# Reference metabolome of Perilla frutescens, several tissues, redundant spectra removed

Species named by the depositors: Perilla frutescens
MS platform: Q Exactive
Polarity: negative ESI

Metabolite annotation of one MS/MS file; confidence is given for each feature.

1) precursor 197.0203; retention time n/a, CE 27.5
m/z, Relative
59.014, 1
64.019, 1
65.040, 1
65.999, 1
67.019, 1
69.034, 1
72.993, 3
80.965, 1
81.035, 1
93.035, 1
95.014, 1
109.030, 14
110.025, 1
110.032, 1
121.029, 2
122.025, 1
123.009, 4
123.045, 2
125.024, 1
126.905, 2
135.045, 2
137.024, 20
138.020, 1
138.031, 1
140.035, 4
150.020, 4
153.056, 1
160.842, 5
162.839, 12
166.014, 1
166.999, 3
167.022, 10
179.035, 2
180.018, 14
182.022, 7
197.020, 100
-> Formula C7H6N2O5, ion [M-H]-. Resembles 4,6-dinitro-o-cresol (Cc1cc([N+](=O)[O-])cc([N+](=O)[O-])c1O) but not peak for peak; possibly an isomer. Belongs to Phenols.
Peak assignments: 64.019: C4H2N- | 65.040: C5H5- | 65.999: C3NO- | 81.035: C5H5O- | 93.035: C6H5O- | 109.030: C6H5O2- (CN2O3 lost) | 110.025: C5H4NO2- (C2HNO3 lost) | 122.025: C6H4NO2- (CHNO3 lost) | 138.020: C6H4NO3- (CHNO2 lost) | 180.018: C7H4N2O4-• | 197.020: C7H5N2O5- (precursor)

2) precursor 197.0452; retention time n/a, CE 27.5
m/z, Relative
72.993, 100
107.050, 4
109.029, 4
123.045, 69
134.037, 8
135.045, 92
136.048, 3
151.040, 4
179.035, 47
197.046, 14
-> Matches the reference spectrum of Salvianic acid A. Formula C9H10O5, ion [M-H]-, structure O=C(O)C(O)Cc1ccc(O)c(O)c1. Class: Phenylpropanoids and polyketides / Phenylpropanoic acids.
Peak assignments: 72.993: C2HO3- | 107.050: C7H7O- (C2H2O4 lost) | 109.029: C6H5O2- (C3H4O3 lost) | 123.045: C7H7O2- (C2H2O3 lost) | 135.045: C8H7O2- (CH2O3 lost) | 151.040: C8H7O3- (CH2O2 lost) | 179.035: C9H7O4- (H2O lost) | 197.046: C9H9O5- (precursor)

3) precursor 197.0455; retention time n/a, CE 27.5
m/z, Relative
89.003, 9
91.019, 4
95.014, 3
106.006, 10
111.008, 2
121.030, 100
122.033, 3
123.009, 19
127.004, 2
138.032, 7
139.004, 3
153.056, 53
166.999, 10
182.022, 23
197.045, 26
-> [M-H]-, C9H10O5, COc1cc(C(=O)O)cc(OC)c1O, Syringic acid [level 2] A positional isomer or stereoisomer could give the same spectrum. Belongs to Benzenoids > Benzene and substituted derivatives.
Peak assignments: 95.014: C5H3O2- | 121.030: C7H5O2- (C2H4O3 lost) | 153.056: C8H9O3- (CO2 lost) | 182.022: C8H6O5-• | 197.045: C9H9O5- (precursor)

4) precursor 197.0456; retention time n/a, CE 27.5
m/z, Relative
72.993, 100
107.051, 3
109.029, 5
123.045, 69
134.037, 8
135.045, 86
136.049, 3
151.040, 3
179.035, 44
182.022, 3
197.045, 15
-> Salvianic acid A, C9H10O5, [M-H]-, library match (level 2). SMILES C(O)(Cc1ccc(O)c(O)c1)C(=O)O. Compound class: Phenylpropanoic acids.
Peak assignments: 72.993: C2HO3- | 107.051: C7H7O- (C2H2O4 lost) | 109.029: C6H5O2- (C3H4O3 lost) | 123.045: C7H7O2- (C2H2O3 lost) | 135.045: C8H7O2- (CH2O3 lost) | 151.040: C8H7O3- (CH2O2 lost) | 179.035: C9H7O4- (H2O lost) | 197.045: C9H9O5- (precursor)

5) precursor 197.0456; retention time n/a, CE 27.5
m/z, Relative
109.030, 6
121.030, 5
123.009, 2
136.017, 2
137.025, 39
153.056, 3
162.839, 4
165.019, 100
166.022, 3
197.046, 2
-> Composition C9H9O5-; not identified further. Confidence 1.00.
Peak assignments: 109.030: C6H5O2- (C3H4O3 lost) | 121.030: C7H5O2- (C2H4O3 lost) | 137.025: C7H5O3- (C2H4O2 lost) | 165.019: C8H5O4- (CH4O lost) | 197.046: C9H9O5- (precursor)

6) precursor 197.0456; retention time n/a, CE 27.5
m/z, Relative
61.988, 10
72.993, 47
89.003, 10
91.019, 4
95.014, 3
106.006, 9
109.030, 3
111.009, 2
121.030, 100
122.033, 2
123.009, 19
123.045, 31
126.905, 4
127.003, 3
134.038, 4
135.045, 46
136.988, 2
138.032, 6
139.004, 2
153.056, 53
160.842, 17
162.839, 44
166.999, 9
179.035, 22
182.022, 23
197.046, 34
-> Composition C9H9O5-; not identified further. Confidence 1.00.
Peak assignments: 72.993: C2HO3- | 121.030: C7H5O2- (C2H4O3 lost) | 123.045: C7H7O2- (C2H2O3 lost) | 135.045: C8H7O2- (CH2O3 lost) | 153.056: C8H9O3- (CO2 lost) | 179.035: C9H7O4- (H2O lost) | 182.022: C8H6O5-• | 197.046: C9H9O5- (precursor)

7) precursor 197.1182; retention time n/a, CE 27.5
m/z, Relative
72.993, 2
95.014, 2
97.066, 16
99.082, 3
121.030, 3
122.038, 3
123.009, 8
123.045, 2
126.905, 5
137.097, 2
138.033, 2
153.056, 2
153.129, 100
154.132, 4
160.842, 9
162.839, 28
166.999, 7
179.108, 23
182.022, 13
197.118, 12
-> Composition C11H17O3-; not identified further. Confidence 1.00.
Peak assignments: 97.066: C6H9O- | 153.129: C10H17O- (CO2 lost) | 179.108: C11H15O2- (H2O lost) | 197.118: C11H17O3- (precursor)

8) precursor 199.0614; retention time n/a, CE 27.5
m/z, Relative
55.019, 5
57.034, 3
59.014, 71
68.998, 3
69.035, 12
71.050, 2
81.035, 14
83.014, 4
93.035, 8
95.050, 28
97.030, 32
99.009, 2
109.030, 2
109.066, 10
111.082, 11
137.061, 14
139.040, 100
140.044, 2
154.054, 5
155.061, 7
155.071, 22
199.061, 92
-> Composition C9H11O5-; not identified further. Confidence 0.99.
Peak assignments: 55.019: C3H3O- | 59.014: C2H3O2- | 69.035: C4H5O- | 81.035: C5H5O- | 83.014: C4H3O2- | 93.035: C6H5O- | 95.050: C6H7O- | 97.030: C5H5O2- | 109.066: C7H9O- (C2H2O4 lost) | 111.082: C7H11O- (C2O4 lost) | 137.061: C8H9O2- (CH2O3 lost) | 139.040: C7H7O3- (C2H4O2 lost) | 155.071: C8H11O3- (CO2 lost) | 199.061: C9H11O5- (precursor)

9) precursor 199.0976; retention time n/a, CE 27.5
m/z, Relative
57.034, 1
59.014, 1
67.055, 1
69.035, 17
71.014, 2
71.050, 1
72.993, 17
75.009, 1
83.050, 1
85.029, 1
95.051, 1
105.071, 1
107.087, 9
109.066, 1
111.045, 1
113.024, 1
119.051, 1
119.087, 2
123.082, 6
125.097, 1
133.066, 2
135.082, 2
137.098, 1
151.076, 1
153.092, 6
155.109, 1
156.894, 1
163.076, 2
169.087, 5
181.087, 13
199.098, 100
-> Composition C10H15O4-; not identified further. Confidence 1.00.
Peak assignments: 57.034: C3H5O- | 67.055: C5H7- | 69.035: C4H5O- | 71.014: C3H3O2- | 71.050: C4H7O- | 72.993: C2HO3- | 83.050: C5H7O- | 95.051: C6H7O- | 105.071: C8H9- (C2H6O4 lost) | 107.087: C8H11- (C2H4O4 lost) | 111.045: C6H7O2- (C4H8O2 lost) | 113.024: C5H5O3- (C5H10O lost) | 119.087: C9H11- (CH4O4 lost) | 123.082: C8H11O- (C2H4O3 lost) | 125.097: C8H13O- (C2H2O3 lost) | 133.066: C9H9O- (CH6O3 lost) | 135.082: C9H11O- (CH2O2 + H2O lost) | 137.098: C9H13O- (CH2O3 lost) | 151.076: C9H11O2- (CH4O2 lost) | 153.092: C9H13O2- (CH2O2 lost) | 155.109: C9H15O2- (CO2 lost) | 163.076: C10H11O2- (2 H2O lost) | 169.087: C9H13O3- (CH2O lost) | 181.087: C10H13O3- (H2O lost) | 199.098: C10H15O4- (precursor)

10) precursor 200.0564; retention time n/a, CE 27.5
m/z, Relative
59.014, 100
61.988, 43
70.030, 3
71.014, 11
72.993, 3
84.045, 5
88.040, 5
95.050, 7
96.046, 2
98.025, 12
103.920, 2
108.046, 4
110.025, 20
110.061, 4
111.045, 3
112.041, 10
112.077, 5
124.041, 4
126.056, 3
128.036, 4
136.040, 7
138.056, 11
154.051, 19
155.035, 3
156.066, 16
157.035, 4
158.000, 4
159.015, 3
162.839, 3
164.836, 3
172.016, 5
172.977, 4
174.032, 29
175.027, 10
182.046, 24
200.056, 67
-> Composition C8H10NO5-; not identified further. Confidence 0.99.
Peak assignments: 59.014: C2H3O2- | 71.014: C3H3O2- | 84.045: C4H6NO- | 88.040: C3H6NO2- | 95.050: C6H7O- | 98.025: C4H4NO2- | 110.025: C5H4NO2- (C3H6O3 lost) | 110.061: C6H8NO- (C2H2O4 lost) | 112.041: C5H6NO2- (C3H4O3 lost) | 112.077: C6H10NO- (C2O4 lost) | 136.040: C7H6NO2- (CH2O2 + H2O lost) | 138.056: C7H8NO2- (CH2O3 lost) | 154.051: C7H8NO3- (CH2O2 lost) | 156.066: C7H10NO3- (CO2 lost) | 182.046: C8H8NO4- (H2O lost) | 200.056: C8H10NO5- (precursor)

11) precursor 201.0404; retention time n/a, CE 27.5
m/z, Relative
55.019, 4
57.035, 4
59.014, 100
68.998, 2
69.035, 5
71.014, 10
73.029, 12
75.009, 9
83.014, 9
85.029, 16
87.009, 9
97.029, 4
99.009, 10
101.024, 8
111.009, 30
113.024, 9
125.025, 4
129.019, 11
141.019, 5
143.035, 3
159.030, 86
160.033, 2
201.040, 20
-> C8H9O6-; most likely C8H10O6 as [M-H]-. No structure assigned. Confidence 0.97.
Peak assignments: 57.035: C3H5O- | 59.014: C2H3O2- | 69.035: C4H5O- | 71.014: C3H3O2- | 73.029: C3H5O2- | 75.009: C2H3O3- | 83.014: C4H3O2- | 85.029: C4H5O2- | 87.009: C3H3O3- | 97.029: C5H5O2- | 99.009: C4H3O3- | 101.024: C4H5O3- | 111.009: C5H3O3- (C3H6O3 lost) | 113.024: C5H5O3- (C3H4O3 lost) | 129.019: C5H5O4- (C3H4O2 lost) | 141.019: C6H5O4- (C2H4O2 lost) | 159.030: C6H7O5- (C2H2O lost) | 201.040: C8H9O6- (precursor)

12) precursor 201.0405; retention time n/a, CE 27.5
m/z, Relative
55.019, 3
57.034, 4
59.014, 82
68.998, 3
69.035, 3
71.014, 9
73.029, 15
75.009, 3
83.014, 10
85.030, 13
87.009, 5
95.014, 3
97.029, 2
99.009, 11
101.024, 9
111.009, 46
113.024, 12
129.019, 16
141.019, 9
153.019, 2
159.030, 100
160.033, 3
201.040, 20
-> C8H9O6-; most likely C8H10O6 as [M-H]-. No structure assigned. Confidence 0.97.
Peak assignments: 57.034: C3H5O- | 59.014: C2H3O2- | 71.014: C3H3O2- | 73.029: C3H5O2- | 83.014: C4H3O2- | 85.030: C4H5O2- | 87.009: C3H3O3- | 99.009: C4H3O3- | 101.024: C4H5O3- | 111.009: C5H3O3- (C3H6O3 lost) | 113.024: C5H5O3- (C3H4O3 lost) | 129.019: C5H5O4- (C3H4O2 lost) | 141.019: C6H5O4- (C2H4O2 lost) | 159.030: C6H7O5- (C2H2O lost) | 201.040: C8H9O6- (precursor)
